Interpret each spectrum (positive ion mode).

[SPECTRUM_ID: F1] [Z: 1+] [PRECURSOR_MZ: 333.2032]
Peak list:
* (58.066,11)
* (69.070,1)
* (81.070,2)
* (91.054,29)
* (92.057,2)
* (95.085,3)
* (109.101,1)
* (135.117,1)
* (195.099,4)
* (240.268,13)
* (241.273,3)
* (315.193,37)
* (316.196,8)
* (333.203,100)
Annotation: Ion formula C18H30NaO4+; adduct and structure open. This ion alone may not settle the call. Retention time: 5.2 min.
Annotated peaks: m/z 81.070 C6H9+ | m/z 91.054 C7H7+ | m/z 95.085 C7H11+ | m/z 195.099 C9H16NaO3+ | m/z 315.193 C18H28NaO3+ (loss of H2O) | m/z 333.203 C18H30NaO4+ (precursor)

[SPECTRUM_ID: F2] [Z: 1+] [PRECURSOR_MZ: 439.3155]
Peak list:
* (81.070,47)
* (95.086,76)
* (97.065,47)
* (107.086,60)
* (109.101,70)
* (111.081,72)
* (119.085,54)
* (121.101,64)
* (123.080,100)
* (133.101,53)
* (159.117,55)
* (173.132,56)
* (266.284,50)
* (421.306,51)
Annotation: Level 4: C24H43N2O5+. Retention time: 5.2 min.
Annotated peaks: m/z 81.070 C6H9+ | m/z 95.086 C7H11+ | m/z 97.065 C6H9O+ | m/z 107.086 C8H11+ | m/z 109.101 C8H13+ | m/z 111.081 C7H11O+ | m/z 119.085 C9H11+ | m/z 121.101 C9H13+ | m/z 123.080 C8H11O+ | m/z 133.101 C10H13+ | m/z 159.117 C12H15+ | m/z 173.132 C13H17+ | m/z 266.284 C18H36N+ | m/z 421.306 C24H41N2O4+ (loss of H2O)

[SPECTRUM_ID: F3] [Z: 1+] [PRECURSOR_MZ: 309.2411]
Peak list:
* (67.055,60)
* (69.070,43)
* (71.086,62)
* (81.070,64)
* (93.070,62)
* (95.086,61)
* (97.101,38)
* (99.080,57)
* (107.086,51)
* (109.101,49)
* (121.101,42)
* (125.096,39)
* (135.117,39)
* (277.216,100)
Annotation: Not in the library, but it fragments like FA 18:3;O offset by +14.0157 = +CH2. Formula C19H32O3, [M+H]+. Likely change: one more CH2 (methylated form or homolog). Treat the relationship as a lead only. Retention time: 5.3 min.
Annotated peaks: m/z 67.055 C5H7+ | m/z 69.070 C5H9+ | m/z 71.086 C5H11+ | m/z 81.070 C6H9+ | m/z 93.070 C7H9+ | m/z 95.086 C7H11+ | m/z 97.101 C7H13+ | m/z 99.080 C6H11O+ | m/z 107.086 C8H11+ | m/z 109.101 C8H13+ | m/z 121.101 C9H13+ | m/z 125.096 C8H13O+ | m/z 135.117 C10H15+ | m/z 277.216 C18H29O2+ (loss of CH4O)

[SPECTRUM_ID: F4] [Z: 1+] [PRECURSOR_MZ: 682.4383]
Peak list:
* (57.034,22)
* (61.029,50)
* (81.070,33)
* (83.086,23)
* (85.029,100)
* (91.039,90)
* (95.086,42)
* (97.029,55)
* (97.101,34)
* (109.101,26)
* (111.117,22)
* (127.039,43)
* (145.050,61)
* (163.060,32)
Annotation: Ion C33H64NO13+, likely [M+NH4]+ of C33H60O13; structure open. Retention time: 5.3 min.
Annotated peaks: m/z 57.034 C3H5O+ | m/z 61.029 C2H5O2+ | m/z 81.070 C6H9+ | m/z 83.086 C6H11+ | m/z 85.029 C4H5O2+ | m/z 91.039 C3H7O3+ | m/z 95.086 C7H11+ | m/z 97.029 C5H5O2+ | m/z 97.101 C7H13+ | m/z 109.101 C8H13+ | m/z 111.117 C8H15+ | m/z 127.039 C6H7O3+ | m/z 145.050 C6H9O4+ | m/z 163.060 C6H11O5+

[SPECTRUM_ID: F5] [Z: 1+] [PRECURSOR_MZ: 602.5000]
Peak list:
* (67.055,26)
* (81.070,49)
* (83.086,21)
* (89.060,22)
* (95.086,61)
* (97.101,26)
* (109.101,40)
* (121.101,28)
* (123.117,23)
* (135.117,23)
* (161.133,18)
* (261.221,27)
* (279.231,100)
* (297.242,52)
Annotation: Ion C34H68NO7+, likely [M+NH4]+ of C34H64O7; structure open. Retention time: 5.4 min.
Annotated peaks: m/z 67.055 C5H7+ | m/z 81.070 C6H9+ | m/z 83.086 C6H11+ | m/z 95.086 C7H11+ | m/z 97.101 C7H13+ | m/z 109.101 C8H13+ | m/z 121.101 C9H13+ | m/z 123.117 C9H15+ | m/z 135.117 C10H15+ | m/z 161.133 C12H17+ | m/z 261.221 C18H29O+ | m/z 279.231 C18H31O2+ | m/z 297.242 C18H33O3+

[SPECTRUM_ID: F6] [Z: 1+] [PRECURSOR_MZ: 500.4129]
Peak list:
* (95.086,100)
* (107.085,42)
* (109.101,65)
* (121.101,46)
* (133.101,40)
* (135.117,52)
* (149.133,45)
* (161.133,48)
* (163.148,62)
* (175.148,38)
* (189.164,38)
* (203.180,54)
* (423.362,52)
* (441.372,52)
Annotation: Best ion formula, uncertain: C32H54NO3+. Retention time: 5.5 min.
Annotated peaks: m/z 95.086 C7H11+ | m/z 107.085 C8H11+ | m/z 109.101 C8H13+ | m/z 121.101 C9H13+ | m/z 133.101 C10H13+ | m/z 135.117 C10H15+ | m/z 149.133 C11H17+ | m/z 161.133 C12H17+ | m/z 163.148 C12H19+ | m/z 175.148 C13H19+ | m/z 189.164 C14H21+ | m/z 203.180 C15H23+ | m/z 423.362 C30H47O+ (loss of C2H7NO2) | m/z 441.372 C30H49O2+ (loss of C2H5NO)

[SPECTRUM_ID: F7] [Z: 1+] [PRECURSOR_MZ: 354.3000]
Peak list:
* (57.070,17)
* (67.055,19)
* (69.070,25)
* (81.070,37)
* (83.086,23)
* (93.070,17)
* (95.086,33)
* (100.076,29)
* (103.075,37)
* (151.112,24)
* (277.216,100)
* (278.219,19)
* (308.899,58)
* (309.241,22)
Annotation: Ion formula C21H40NO3+; adduct and structure open. Retention time: 5.6 min.
Annotated peaks: m/z 57.070 C4H9+ | m/z 67.055 C5H7+ | m/z 69.070 C5H9+ | m/z 81.070 C6H9+ | m/z 83.086 C6H11+ | m/z 93.070 C7H9+ | m/z 95.086 C7H11+ | m/z 100.076 C5H10NO+ | m/z 103.075 C5H11O2+ | m/z 151.112 C10H15O+ | m/z 277.216 C18H29O2+ (loss of C3H11NO) | m/z 309.241 C19H33O3+ (loss of C2H7N)

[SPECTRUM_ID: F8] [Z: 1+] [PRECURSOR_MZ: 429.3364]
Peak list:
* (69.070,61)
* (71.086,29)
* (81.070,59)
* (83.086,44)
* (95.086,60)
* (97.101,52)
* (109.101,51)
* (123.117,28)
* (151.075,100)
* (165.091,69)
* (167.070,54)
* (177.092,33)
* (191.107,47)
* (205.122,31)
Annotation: Ion formula C28H45O3+; adduct and structure open. Retention time: 5.6 min.
Annotated peaks: m/z 69.070 C5H9+ | m/z 71.086 C5H11+ | m/z 81.070 C6H9+ | m/z 83.086 C6H11+ | m/z 95.086 C7H11+ | m/z 97.101 C7H13+ | m/z 109.101 C8H13+ | m/z 123.117 C9H15+ | m/z 151.075 C9H11O2+ | m/z 165.091 C10H13O2+ | m/z 167.070 C9H11O3+ | m/z 177.092 C11H13O2+ | m/z 191.107 C12H15O2+ | m/z 205.122 C13H17O2+

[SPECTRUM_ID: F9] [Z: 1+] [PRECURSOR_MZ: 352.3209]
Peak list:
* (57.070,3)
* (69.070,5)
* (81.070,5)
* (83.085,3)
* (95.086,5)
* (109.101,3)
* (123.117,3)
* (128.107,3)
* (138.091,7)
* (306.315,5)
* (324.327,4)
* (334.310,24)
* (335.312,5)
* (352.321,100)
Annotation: Ion formula C22H42NO2+; adduct and structure open. Retention time: 5.6 min.
Annotated peaks: m/z 57.070 C4H9+ | m/z 69.070 C5H9+ | m/z 81.070 C6H9+ | m/z 83.085 C6H11+ | m/z 95.086 C7H11+ | m/z 109.101 C8H13+ | m/z 123.117 C9H15+ | m/z 128.107 C7H14NO+ | m/z 138.091 C8H12NO+ | m/z 306.315 C21H40N+ (loss of CH2O2) | m/z 324.327 C21H42NO+ (loss of CO) | m/z 334.310 C22H40NO+ (loss of H2O) | m/z 352.321 C22H42NO2+ (precursor)

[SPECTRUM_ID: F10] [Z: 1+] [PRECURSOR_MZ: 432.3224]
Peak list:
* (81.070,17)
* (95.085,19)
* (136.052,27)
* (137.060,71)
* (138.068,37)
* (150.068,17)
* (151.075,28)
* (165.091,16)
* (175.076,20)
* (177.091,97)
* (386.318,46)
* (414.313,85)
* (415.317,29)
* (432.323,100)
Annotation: C25H42N3O3+ fits the precursor and fragments; [M+H]+ of C25H41N3O3. Structure not assigned. Retention time: 5.7 min.
Annotated peaks: m/z 81.070 C6H9+ | m/z 95.085 C7H11+ | m/z 136.052 C8H8O2+• | m/z 137.060 C8H9O2+ | m/z 138.068 C8H10O2+• | m/z 150.068 C9H10O2+• | m/z 151.075 C9H11O2+ | m/z 165.091 C10H13O2+ | m/z 175.076 C11H11O2+ | m/z 177.091 C11H13O2+ | m/z 386.318 C24H40N3O+ (loss of CH2O2) | m/z 414.313 C25H40N3O2+ (loss of H2O) | m/z 432.323 C25H42N3O3+ (precursor)

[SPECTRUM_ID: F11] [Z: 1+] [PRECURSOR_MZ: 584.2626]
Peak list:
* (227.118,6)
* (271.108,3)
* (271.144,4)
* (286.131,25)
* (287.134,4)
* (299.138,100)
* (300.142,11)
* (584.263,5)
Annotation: Not annotated. Retention time: 5.9 min.

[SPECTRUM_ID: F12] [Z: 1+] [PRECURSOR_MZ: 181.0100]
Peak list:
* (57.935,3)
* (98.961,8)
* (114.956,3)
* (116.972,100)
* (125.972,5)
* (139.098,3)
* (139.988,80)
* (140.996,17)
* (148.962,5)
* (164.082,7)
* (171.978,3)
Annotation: Not annotated. Retention time: 6.9 min.

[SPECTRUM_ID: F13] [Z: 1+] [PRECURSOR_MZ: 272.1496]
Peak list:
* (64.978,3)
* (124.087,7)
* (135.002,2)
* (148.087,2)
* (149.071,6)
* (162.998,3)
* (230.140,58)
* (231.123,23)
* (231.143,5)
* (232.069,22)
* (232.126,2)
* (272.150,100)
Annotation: No annotation. Retention time: 7.4 min.

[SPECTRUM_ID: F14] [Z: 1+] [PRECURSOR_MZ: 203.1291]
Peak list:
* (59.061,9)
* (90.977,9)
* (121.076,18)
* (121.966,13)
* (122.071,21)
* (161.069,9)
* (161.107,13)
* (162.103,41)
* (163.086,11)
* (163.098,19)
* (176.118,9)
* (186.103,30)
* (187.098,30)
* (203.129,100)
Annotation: Ion formula C11H15N4+; adduct and structure open. Retention time: 7.7 min.
Annotated peaks: m/z 59.061 C2H7N2+ | m/z 121.076 C7H9N2+ (loss of C4H6N2) | m/z 122.071 C6H8N3+ (loss of C5H7N) | m/z 161.107 C10H13N2+ (loss of CH2N2) | m/z 162.103 C9H12N3+ (loss of C2H3N) | m/z 163.098 C8H11N4+ (loss of C3H4) | m/z 176.118 C10H14N3+ (loss of HCN) | m/z 186.103 C11H12N3+ (loss of NH3) | m/z 187.098 C10H11N4+ (loss of CH4) | m/z 203.129 C11H15N4+ (precursor)

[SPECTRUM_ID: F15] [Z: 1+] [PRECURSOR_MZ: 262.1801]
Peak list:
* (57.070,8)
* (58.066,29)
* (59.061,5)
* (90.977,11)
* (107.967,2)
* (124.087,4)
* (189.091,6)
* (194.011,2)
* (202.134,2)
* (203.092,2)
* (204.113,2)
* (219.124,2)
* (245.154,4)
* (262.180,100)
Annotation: Ion formula C16H24NO2+; adduct and structure open. Retention time: 7.7 min.
Annotated peaks: m/z 57.070 C4H9+ | m/z 58.066 C3H8N+ | m/z 189.091 C12H13O2+ (loss of C4H11N) | m/z 245.154 C16H21O2+ (loss of NH3) | m/z 262.180 C16H24NO2+ (precursor)

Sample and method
Organism: Mus musculus
Mass spectrometer: Q Exactive
Preparation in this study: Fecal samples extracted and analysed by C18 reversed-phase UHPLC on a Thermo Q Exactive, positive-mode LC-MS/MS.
Method: C18 RP UHPLC, Q Exactive, positive mode
Treatment: sleep disruption
Strain: C57BL/6N
Material: feces
Latitude and longitude as deposited: 42.06 N, 87.67 W
Medium: regular chow diet
Time: day 2 of sleep disruption
Title: ONR MouseStudy
